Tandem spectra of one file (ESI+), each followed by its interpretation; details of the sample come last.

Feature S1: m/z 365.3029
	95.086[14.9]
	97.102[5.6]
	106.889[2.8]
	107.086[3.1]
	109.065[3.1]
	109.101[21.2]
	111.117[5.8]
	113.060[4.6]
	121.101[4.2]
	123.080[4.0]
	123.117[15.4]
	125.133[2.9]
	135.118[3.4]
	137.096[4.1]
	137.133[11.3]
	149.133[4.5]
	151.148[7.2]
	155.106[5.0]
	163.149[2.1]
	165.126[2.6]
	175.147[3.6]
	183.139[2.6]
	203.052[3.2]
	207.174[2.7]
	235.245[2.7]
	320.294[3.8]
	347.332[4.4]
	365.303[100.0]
Ion formula C23H41O3+; adduct and structure open. Confidence 0.98. tR 41.4 min.
Fragment ions: m/z 365.303 C23H41O3+ (precursor); m/z 207.174 C14H23O+; m/z 163.149 C12H19+; m/z 155.106 C9H15O2+; m/z 151.148 C11H19+; m/z 149.133 C11H17+; m/z 137.133 C10H17+; m/z 137.096 C9H13O+; m/z 135.118 C10H15+; m/z 125.133 C9H17+; m/z 123.117 C9H15+; m/z 123.080 C8H11O+; m/z 121.101 C9H13+; m/z 113.060 C6H9O2+; m/z 111.117 C8H15+; m/z 109.101 C8H13+; m/z 109.065 C7H9O+; m/z 107.086 C8H11+; m/z 97.102 C7H13+; m/z 95.086 C7H11+

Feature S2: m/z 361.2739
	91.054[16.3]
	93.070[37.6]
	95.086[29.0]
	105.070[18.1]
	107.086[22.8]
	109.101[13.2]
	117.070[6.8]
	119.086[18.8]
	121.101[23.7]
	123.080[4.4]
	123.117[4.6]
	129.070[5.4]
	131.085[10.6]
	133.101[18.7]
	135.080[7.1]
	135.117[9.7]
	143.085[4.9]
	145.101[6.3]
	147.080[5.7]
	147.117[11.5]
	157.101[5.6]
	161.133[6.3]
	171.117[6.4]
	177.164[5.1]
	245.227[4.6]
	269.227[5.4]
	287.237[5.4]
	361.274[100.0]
Ion formula C23H37O3+; adduct and structure open. Confidence 1.00. tR 47.9 min.
Fragment ions: m/z 361.274 C23H37O3+ (precursor); m/z 287.237 C20H31O+ loss of C3H6O2; m/z 269.227 C20H29+ loss of C3H8O3; m/z 245.227 C18H29+; m/z 177.164 C13H21+; m/z 171.117 C13H15+; m/z 161.133 C12H17+; m/z 157.101 C12H13+; m/z 147.117 C11H15+; m/z 147.080 C10H11O+; m/z 145.101 C11H13+; m/z 143.085 C11H11+; m/z 135.117 C10H15+; m/z 135.080 C9H11O+; m/z 133.101 C10H13+; m/z 131.085 C10H11+; m/z 129.070 C10H9+; m/z 123.117 C9H15+; m/z 123.080 C8H11O+; m/z 121.101 C9H13+; m/z 119.086 C9H11+; m/z 117.070 C9H9+; m/z 109.101 C8H13+; m/z 107.086 C8H11+; m/z 105.070 C8H9+; m/z 95.086 C7H11+; m/z 93.070 C7H9+; m/z 91.054 C7H7+

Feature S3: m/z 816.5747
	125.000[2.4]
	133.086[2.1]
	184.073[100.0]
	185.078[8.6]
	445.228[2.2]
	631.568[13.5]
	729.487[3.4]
[M+H]+ of PS 38:2, C44H82NO10P. Confidence 0.93. tR 41.1 min.
Fragment ions: m/z 631.568 C41H75O4+; m/z 184.073 C5H15NO4P+

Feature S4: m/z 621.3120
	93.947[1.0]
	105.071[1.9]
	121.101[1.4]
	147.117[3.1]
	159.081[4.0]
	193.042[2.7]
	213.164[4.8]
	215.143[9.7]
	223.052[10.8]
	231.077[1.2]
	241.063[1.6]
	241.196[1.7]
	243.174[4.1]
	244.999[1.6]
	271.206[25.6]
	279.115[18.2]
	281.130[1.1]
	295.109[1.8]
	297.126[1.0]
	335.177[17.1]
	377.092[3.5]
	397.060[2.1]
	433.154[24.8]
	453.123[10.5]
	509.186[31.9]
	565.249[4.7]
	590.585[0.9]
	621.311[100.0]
C33H51O7P2+; most likely C33H50O7P2 as [M+H]+. No structure assigned. Likely class: Benzene and substituted derivatives. Confidence 0.96. tR 41.8 min.
Fragment ions: m/z 621.311 C33H51O7P2+ (precursor); m/z 565.249 C29H43O7P2+ loss of C4H8; m/z 509.186 C25H35O7P2+; m/z 453.123 C21H27O7P2+; m/z 433.154 C19H31O7P2+; m/z 397.060 C17H19O7P2+; m/z 377.092 C15H23O7P2+; m/z 335.177 C19H28O3P+; m/z 295.109 C15H20O4P+; m/z 279.115 C15H20O3P+; m/z 271.206 C19H27O+; m/z 243.174 C17H23O+; m/z 241.196 C18H25+; m/z 241.063 C11H14O4P+; m/z 223.052 C11H12O3P+; m/z 215.143 C15H19O+; m/z 213.164 C16H21+; m/z 159.081 C11H11O+; m/z 147.117 C11H15+; m/z 121.101 C9H13+; m/z 105.071 C8H9+
Chance of each structure for C33H50O7P2 [M+H]+: CC(C)(C)c1ccc(OP2OCC3(CO2)COP(=O)(Oc2ccc(C(C)(C)C)cc2C(C)(C)C)OC3)c(C(C)(C)C)c1 30%; CC(C)(C)c1ccc(OP2(=O)OCC3(CO2)COP(=O)(c2ccc(C(C)(C)C)cc2C(C)(C)C)OC3)c(C(C)(C)C)c1 (in silico) 4%; something else 66%

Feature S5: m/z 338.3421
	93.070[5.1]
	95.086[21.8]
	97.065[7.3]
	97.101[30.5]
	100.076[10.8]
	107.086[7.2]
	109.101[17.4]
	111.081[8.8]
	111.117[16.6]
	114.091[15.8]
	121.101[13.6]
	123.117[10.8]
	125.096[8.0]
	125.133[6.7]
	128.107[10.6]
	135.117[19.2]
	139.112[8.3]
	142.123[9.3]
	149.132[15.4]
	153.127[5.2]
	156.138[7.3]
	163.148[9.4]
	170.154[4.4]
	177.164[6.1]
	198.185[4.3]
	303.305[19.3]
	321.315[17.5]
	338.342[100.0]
C22H44NO+; most likely C22H43NO as [M+H]+. No structure assigned. Likely class: Fatty Acyls. Confidence 0.94. tR 43.0 min.
Fragment ions: m/z 338.342 C22H44NO+ (precursor); m/z 321.315 C22H41O+ loss of NH3; m/z 303.305 C22H39+ loss of H2O + NH3; m/z 198.185 C12H24NO+; m/z 177.164 C13H21+; m/z 170.154 C10H20NO+; m/z 163.148 C12H19+; m/z 156.138 C9H18NO+; m/z 153.127 C10H17O+; m/z 149.132 C11H17+; m/z 142.123 C8H16NO+; m/z 139.112 C9H15O+; m/z 135.117 C10H15+; m/z 128.107 C7H14NO+; m/z 125.133 C9H17+; m/z 125.096 C8H13O+; m/z 123.117 C9H15+; m/z 121.101 C9H13+; m/z 114.091 C6H12NO+; m/z 111.117 C8H15+; m/z 111.081 C7H11O+; m/z 109.101 C8H13+; m/z 107.086 C8H11+; m/z 100.076 C5H10NO+; m/z 97.101 C7H13+; m/z 97.065 C6H9O+; m/z 95.086 C7H11+; m/z 93.070 C7H9+

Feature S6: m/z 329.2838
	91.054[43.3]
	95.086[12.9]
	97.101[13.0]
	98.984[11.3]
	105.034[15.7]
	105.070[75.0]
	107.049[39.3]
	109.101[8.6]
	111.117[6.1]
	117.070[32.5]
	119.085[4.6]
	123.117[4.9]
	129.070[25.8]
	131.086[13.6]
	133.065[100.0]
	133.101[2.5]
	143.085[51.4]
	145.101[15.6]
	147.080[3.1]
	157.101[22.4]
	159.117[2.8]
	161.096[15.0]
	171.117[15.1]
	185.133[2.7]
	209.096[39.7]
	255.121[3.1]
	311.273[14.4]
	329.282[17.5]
C23H37O+; most likely C23H36O as [M+H]+. No structure assigned. Confidence 0.81. tR 45.4 min.
Fragment ions: m/z 329.282 C23H37O+ (precursor); m/z 311.273 C23H35+ loss of H2O; m/z 171.117 C13H15+; m/z 161.096 C11H13O+; m/z 157.101 C12H13+; m/z 145.101 C11H13+; m/z 143.085 C11H11+; m/z 133.065 C9H9O+; m/z 131.086 C10H11+; m/z 129.070 C10H9+; m/z 123.117 C9H15+; m/z 119.085 C9H11+; m/z 117.070 C9H9+; m/z 111.117 C8H15+; m/z 109.101 C8H13+; m/z 107.049 C7H7O+; m/z 105.070 C8H9+; m/z 105.034 C7H5O+; m/z 97.101 C7H13+; m/z 95.086 C7H11+; m/z 91.054 C7H7+

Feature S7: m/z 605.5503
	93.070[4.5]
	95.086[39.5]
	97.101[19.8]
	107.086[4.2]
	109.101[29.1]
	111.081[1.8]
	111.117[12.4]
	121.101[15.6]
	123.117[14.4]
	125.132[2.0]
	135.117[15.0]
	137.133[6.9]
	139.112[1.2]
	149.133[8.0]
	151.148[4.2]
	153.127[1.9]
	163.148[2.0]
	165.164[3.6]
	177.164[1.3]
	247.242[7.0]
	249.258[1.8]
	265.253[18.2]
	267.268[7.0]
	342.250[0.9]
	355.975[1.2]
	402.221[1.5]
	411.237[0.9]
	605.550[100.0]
Ion formula C39H73O4+; adduct and structure open. Likely class: Glycerolipids. Confidence 0.96. tR 42.7 min.
Fragment ions: m/z 605.550 C39H73O4+ (precursor); m/z 267.268 C18H35O+; m/z 265.253 C18H33O+; m/z 249.258 C18H33+; m/z 247.242 C18H31+; m/z 165.164 C12H21+; m/z 163.148 C12H19+; m/z 153.127 C10H17O+; m/z 151.148 C11H19+; m/z 149.133 C11H17+; m/z 137.133 C10H17+; m/z 135.117 C10H15+; m/z 125.132 C9H17+; m/z 123.117 C9H15+; m/z 121.101 C9H13+; m/z 111.117 C8H15+; m/z 111.081 C7H11O+; m/z 109.101 C8H13+; m/z 107.086 C8H11+; m/z 97.101 C7H13+; m/z 95.086 C7H11+; m/z 93.070 C7H9+

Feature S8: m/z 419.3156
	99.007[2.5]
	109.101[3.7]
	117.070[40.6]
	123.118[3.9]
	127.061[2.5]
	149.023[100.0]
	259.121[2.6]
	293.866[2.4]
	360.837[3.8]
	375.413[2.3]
C26H43O4+; most likely C26H42O4 as [M+H]+. No structure assigned. Confidence 1.00. tR 47.9 min.
Fragment ions: m/z 149.023 C8H5O3+; m/z 117.070 C9H9+

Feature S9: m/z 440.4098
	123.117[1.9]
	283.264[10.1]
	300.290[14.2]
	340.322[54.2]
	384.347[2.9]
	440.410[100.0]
C27H54NO3+; most likely C27H53NO3 as [M+H]+. No structure assigned. Confidence 0.94. tR 46.9 min.
Fragment ions: m/z 440.410 C27H54NO3+ (precursor); m/z 384.347 C23H46NO3+ loss of C4H8; m/z 340.322 C21H42NO2+; m/z 300.290 C18H38NO2+; m/z 283.264 C18H35O2+
Chance of each structure for C27H53NO3 [M+H]+: CCCCCCCCCCCCCCCC(=O)OCCN1C(C)(C)CC(O)CC1(C)C (in silico) 20%; something else 80%

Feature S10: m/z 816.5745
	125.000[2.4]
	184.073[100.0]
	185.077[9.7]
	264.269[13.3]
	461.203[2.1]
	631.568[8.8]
[M+H]+ of PS 38:2, C44H82NO10P. Confidence 0.93. tR 46.9 min.
Fragment ions: m/z 631.568 C41H75O4+; m/z 264.269 C18H34N+; m/z 184.073 C5H15NO4P+

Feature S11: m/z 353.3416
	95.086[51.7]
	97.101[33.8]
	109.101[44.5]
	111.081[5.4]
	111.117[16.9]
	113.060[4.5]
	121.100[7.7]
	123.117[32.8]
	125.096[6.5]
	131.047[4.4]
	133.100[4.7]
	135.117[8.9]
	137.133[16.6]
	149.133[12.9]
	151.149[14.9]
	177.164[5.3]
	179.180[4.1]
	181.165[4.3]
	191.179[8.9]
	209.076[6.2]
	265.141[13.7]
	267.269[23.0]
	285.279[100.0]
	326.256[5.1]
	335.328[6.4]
C23H45O2+; most likely C23H44O2 as [M+H]+. No structure assigned. Confidence 0.81. tR 47.0 min.
Fragment ions: m/z 285.279 C18H37O2+ loss of C5H8; m/z 267.269 C18H35O+ loss of C5H10O; m/z 191.179 C14H23+; m/z 179.180 C13H23+; m/z 177.164 C13H21+; m/z 151.149 C11H19+; m/z 149.133 C11H17+; m/z 137.133 C10H17+; m/z 135.117 C10H15+; m/z 125.096 C8H13O+; m/z 123.117 C9H15+; m/z 121.100 C9H13+; m/z 113.060 C6H9O2+; m/z 111.117 C8H15+; m/z 111.081 C7H11O+; m/z 109.101 C8H13+; m/z 97.101 C7H13+; m/z 95.086 C7H11+

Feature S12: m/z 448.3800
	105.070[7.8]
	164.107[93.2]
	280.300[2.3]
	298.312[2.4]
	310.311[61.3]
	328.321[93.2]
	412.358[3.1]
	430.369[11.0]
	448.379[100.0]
C28H50NO3+ fits the precursor and fragments; [M+H]+ of C28H49NO3. Structure not assigned. tR 41.0 min.
Fragment ions: m/z 448.379 C28H50NO3+ (precursor); m/z 430.369 C28H48NO2+ loss of H2O; m/z 328.321 C20H42NO2+; m/z 310.311 C20H40NO+; m/z 164.107 C10H14NO+; m/z 105.070 C8H9+

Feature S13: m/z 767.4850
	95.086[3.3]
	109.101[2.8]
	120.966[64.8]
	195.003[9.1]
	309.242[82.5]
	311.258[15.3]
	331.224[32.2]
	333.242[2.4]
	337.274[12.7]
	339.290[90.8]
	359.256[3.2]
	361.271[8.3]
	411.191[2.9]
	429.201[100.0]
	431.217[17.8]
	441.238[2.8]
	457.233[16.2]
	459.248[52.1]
C40H73NaO10P+; most likely C40H73O10P as [M+Na]+. No structure assigned. Likely class: Glycerophospholipids. Confidence 0.93. tR 43.0 min.
Fragment ions: m/z 459.248 C21H41NaO7P+; m/z 457.233 C21H39NaO7P+; m/z 431.217 C19H37NaO7P+; m/z 429.201 C19H35NaO7P+; m/z 361.271 C21H38NaO3+; m/z 339.290 C21H39O3+; m/z 337.274 C21H37O3+; m/z 331.224 C19H32NaO3+; m/z 311.258 C19H35O3+; m/z 309.242 C19H33O3+; m/z 195.003 C3H9NaO6P+

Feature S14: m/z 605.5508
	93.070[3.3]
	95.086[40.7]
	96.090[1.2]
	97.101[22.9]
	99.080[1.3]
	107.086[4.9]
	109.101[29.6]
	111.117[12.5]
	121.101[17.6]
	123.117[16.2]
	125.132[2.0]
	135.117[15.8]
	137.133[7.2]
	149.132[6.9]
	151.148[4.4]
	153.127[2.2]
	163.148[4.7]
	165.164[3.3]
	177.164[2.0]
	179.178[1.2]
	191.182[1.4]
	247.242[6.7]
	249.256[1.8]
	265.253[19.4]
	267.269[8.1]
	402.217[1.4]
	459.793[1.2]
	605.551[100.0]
Ion formula C39H73O4+; adduct and structure open. Likely class: Glycerolipids. Confidence 0.96. tR 41.6 min.
Fragment ions: m/z 605.551 C39H73O4+ (precursor); m/z 267.269 C18H35O+; m/z 265.253 C18H33O+; m/z 247.242 C18H31+; m/z 177.164 C13H21+; m/z 165.164 C12H21+; m/z 163.148 C12H19+; m/z 153.127 C10H17O+; m/z 151.148 C11H19+; m/z 149.132 C11H17+; m/z 137.133 C10H17+; m/z 135.117 C10H15+; m/z 125.132 C9H17+; m/z 123.117 C9H15+; m/z 121.101 C9H13+; m/z 111.117 C8H15+; m/z 109.101 C8H13+; m/z 107.086 C8H11+; m/z 97.101 C7H13+; m/z 95.086 C7H11+; m/z 93.070 C7H9+

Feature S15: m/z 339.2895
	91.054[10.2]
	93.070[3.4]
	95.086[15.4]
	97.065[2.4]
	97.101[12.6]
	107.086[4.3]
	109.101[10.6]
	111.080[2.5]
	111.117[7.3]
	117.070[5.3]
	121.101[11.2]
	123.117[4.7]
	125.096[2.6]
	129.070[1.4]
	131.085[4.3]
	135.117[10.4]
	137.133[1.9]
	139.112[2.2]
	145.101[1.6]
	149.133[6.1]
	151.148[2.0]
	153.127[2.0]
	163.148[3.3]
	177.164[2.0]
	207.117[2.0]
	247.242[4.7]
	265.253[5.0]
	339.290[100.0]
Ion formula C21H39O3+; adduct and structure open. Confidence 1.00. tR 46.1 min.
Fragment ions: m/z 339.290 C21H39O3+ (precursor); m/z 265.253 C18H33O+ loss of C3H6O2; m/z 247.242 C18H31+ loss of C3H8O3; m/z 177.164 C13H21+; m/z 163.148 C12H19+; m/z 153.127 C10H17O+; m/z 151.148 C11H19+; m/z 149.133 C11H17+; m/z 145.101 C11H13+; m/z 139.112 C9H15O+; m/z 137.133 C10H17+; m/z 135.117 C10H15+; m/z 131.085 C10H11+; m/z 129.070 C10H9+; m/z 125.096 C8H13O+; m/z 123.117 C9H15+; m/z 121.101 C9H13+; m/z 117.070 C9H9+; m/z 111.117 C8H15+; m/z 111.080 C7H11O+; m/z 109.101 C8H13+; m/z 107.086 C8H11+; m/z 97.101 C7H13+; m/z 97.065 C6H9O+; m/z 95.086 C7H11+; m/z 93.070 C7H9+; m/z 91.054 C7H7+

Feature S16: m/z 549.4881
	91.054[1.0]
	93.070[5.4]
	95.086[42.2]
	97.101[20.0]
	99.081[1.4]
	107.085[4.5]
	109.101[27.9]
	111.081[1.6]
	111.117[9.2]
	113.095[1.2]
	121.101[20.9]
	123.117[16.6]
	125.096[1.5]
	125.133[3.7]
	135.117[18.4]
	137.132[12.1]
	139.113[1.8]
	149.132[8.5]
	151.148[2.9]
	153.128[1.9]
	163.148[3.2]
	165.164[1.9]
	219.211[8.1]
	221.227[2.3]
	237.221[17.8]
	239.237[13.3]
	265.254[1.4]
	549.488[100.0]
C35H65O4+; most likely C35H66O5 as [M+H-H2O]+. No structure assigned. Likely class: Glycerolipids. Confidence 0.92. tR 46.5 min.
Fragment ions: m/z 549.488 C35H65O4+ (precursor); m/z 239.237 C16H31O+; m/z 237.221 C16H29O+; m/z 221.227 C16H29+; m/z 219.211 C16H27+; m/z 165.164 C12H21+; m/z 163.148 C12H19+; m/z 153.128 C10H17O+; m/z 151.148 C11H19+; m/z 149.132 C11H17+; m/z 139.113 C9H15O+; m/z 137.132 C10H17+; m/z 135.117 C10H15+; m/z 125.133 C9H17+; m/z 123.117 C9H15+; m/z 121.101 C9H13+; m/z 111.117 C8H15+; m/z 109.101 C8H13+; m/z 107.085 C8H11+; m/z 97.101 C7H13+; m/z 95.086 C7H11+; m/z 93.070 C7H9+

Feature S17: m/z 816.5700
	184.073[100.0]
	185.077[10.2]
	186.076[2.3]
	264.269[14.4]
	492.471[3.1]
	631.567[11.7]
[M+H]+ of PS 38:2, C44H82NO10P. Confidence 0.93. tR 48.1 min.
Fragment ions: m/z 631.567 C41H75O4+; m/z 264.269 C18H34N+; m/z 184.073 C5H15NO4P+

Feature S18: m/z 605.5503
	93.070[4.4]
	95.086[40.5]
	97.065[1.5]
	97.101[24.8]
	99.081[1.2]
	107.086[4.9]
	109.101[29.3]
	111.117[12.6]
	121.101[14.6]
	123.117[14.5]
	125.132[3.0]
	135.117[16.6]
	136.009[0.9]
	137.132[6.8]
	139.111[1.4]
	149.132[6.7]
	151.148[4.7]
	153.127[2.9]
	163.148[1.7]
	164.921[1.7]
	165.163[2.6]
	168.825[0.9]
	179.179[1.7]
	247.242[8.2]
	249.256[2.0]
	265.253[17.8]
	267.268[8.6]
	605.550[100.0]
C39H73O4+; most likely C39H74O5 as [M+H-H2O]+. No structure assigned. Likely class: Glycerolipids. Confidence 0.95. tR 44.9 min.
Fragment ions: m/z 605.550 C39H73O4+ (precursor); m/z 267.268 C18H35O+; m/z 265.253 C18H33O+; m/z 247.242 C18H31+; m/z 165.163 C12H21+; m/z 163.148 C12H19+; m/z 153.127 C10H17O+; m/z 151.148 C11H19+; m/z 149.132 C11H17+; m/z 137.132 C10H17+; m/z 135.117 C10H15+; m/z 125.132 C9H17+; m/z 123.117 C9H15+; m/z 121.101 C9H13+; m/z 111.117 C8H15+; m/z 109.101 C8H13+; m/z 107.086 C8H11+; m/z 97.101 C7H13+; m/z 95.086 C7H11+; m/z 93.070 C7H9+

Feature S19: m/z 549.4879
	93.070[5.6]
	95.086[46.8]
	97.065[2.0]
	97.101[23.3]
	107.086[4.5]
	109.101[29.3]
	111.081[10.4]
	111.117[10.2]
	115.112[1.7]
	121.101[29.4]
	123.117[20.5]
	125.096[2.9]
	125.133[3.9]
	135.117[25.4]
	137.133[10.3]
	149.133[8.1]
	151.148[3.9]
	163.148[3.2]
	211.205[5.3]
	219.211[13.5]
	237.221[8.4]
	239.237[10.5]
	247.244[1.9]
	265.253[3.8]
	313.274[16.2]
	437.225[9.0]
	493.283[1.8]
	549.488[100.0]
C35H65O4+; most likely C35H66O5 as [M+H-H2O]+. No structure assigned. Likely class: Glycerolipids. Confidence 0.90. tR 47.6 min.
Fragment ions: m/z 549.488 C35H65O4+ (precursor); m/z 313.274 C19H37O3+; m/z 265.253 C18H33O+; m/z 239.237 C16H31O+; m/z 237.221 C16H29O+; m/z 219.211 C16H27+; m/z 211.205 C14H27O+; m/z 163.148 C12H19+; m/z 151.148 C11H19+; m/z 149.133 C11H17+; m/z 137.133 C10H17+; m/z 135.117 C10H15+; m/z 125.133 C9H17+; m/z 125.096 C8H13O+; m/z 123.117 C9H15+; m/z 121.101 C9H13+; m/z 111.117 C8H15+; m/z 111.081 C7H11O+; m/z 109.101 C8H13+; m/z 107.086 C8H11+; m/z 97.101 C7H13+; m/z 97.065 C6H9O+; m/z 95.086 C7H11+; m/z 93.070 C7H9+

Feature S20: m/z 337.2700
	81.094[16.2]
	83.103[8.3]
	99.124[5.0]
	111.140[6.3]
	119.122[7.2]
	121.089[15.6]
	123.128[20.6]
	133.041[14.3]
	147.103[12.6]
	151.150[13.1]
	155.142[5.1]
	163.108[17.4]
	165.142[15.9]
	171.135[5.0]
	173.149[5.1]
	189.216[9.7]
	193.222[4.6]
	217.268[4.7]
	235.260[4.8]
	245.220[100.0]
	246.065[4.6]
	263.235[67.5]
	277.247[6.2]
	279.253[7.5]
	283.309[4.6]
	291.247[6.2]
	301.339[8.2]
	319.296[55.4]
No annotation. tR 47.1 min.

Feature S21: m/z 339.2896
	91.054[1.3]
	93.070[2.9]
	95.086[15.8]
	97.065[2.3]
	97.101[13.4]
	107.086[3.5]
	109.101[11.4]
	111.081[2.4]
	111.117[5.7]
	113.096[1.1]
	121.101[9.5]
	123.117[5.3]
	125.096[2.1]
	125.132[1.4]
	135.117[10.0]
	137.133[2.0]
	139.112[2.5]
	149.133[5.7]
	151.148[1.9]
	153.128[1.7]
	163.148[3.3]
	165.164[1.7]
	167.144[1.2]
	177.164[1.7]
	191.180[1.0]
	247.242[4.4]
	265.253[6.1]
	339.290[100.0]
Ion formula C21H39O3+; adduct and structure open. Confidence 1.00. tR 47.1 min.
Fragment ions: m/z 339.290 C21H39O3+ (precursor); m/z 265.253 C18H33O+ loss of C3H6O2; m/z 247.242 C18H31+ loss of C3H8O3; m/z 191.180 C14H23+; m/z 177.164 C13H21+; m/z 167.144 C11H19O+; m/z 165.164 C12H21+; m/z 163.148 C12H19+; m/z 153.128 C10H17O+; m/z 151.148 C11H19+; m/z 149.133 C11H17+; m/z 139.112 C9H15O+; m/z 137.133 C10H17+; m/z 135.117 C10H15+; m/z 125.132 C9H17+; m/z 125.096 C8H13O+; m/z 123.117 C9H15+; m/z 121.101 C9H13+; m/z 113.096 C7H13O+; m/z 111.117 C8H15+; m/z 111.081 C7H11O+; m/z 109.101 C8H13+; m/z 107.086 C8H11+; m/z 97.101 C7H13+; m/z 97.065 C6H9O+; m/z 95.086 C7H11+; m/z 93.070 C7H9+; m/z 91.054 C7H7+

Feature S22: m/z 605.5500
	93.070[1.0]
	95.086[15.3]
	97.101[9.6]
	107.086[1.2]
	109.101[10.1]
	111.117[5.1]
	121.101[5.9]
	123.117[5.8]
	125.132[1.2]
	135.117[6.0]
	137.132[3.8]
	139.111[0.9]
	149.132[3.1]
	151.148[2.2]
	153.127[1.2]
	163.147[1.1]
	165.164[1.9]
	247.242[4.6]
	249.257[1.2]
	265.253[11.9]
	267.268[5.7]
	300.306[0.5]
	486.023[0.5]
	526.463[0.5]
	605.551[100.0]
Ion formula C39H73O4+; adduct and structure open. Likely class: Glycerolipids. Confidence 0.96. tR 43.8 min.
Fragment ions: m/z 605.551 C39H73O4+ (precursor); m/z 267.268 C18H35O+; m/z 265.253 C18H33O+; m/z 249.257 C18H33+; m/z 247.242 C18H31+; m/z 165.164 C12H21+; m/z 163.147 C12H19+; m/z 153.127 C10H17O+; m/z 151.148 C11H19+; m/z 149.132 C11H17+; m/z 139.111 C9H15O+; m/z 137.132 C10H17+; m/z 135.117 C10H15+; m/z 125.132 C9H17+; m/z 123.117 C9H15+; m/z 121.101 C9H13+; m/z 111.117 C8H15+; m/z 109.101 C8H13+; m/z 107.086 C8H11+; m/z 97.101 C7H13+; m/z 95.086 C7H11+; m/z 93.070 C7H9+

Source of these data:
Sample origin: Homo sapiens
Acquired on: LTQ Orbitrap Velos
Sample: method: lipidomics, positive mode, LC-MS/MS, LTQ Orbitrap Velos; treatment: icMERS-CoV infection; extract: MPLEx chloroform/methanol, lipid phase; time: 12 h; material: primary human airway epithelial cells
Data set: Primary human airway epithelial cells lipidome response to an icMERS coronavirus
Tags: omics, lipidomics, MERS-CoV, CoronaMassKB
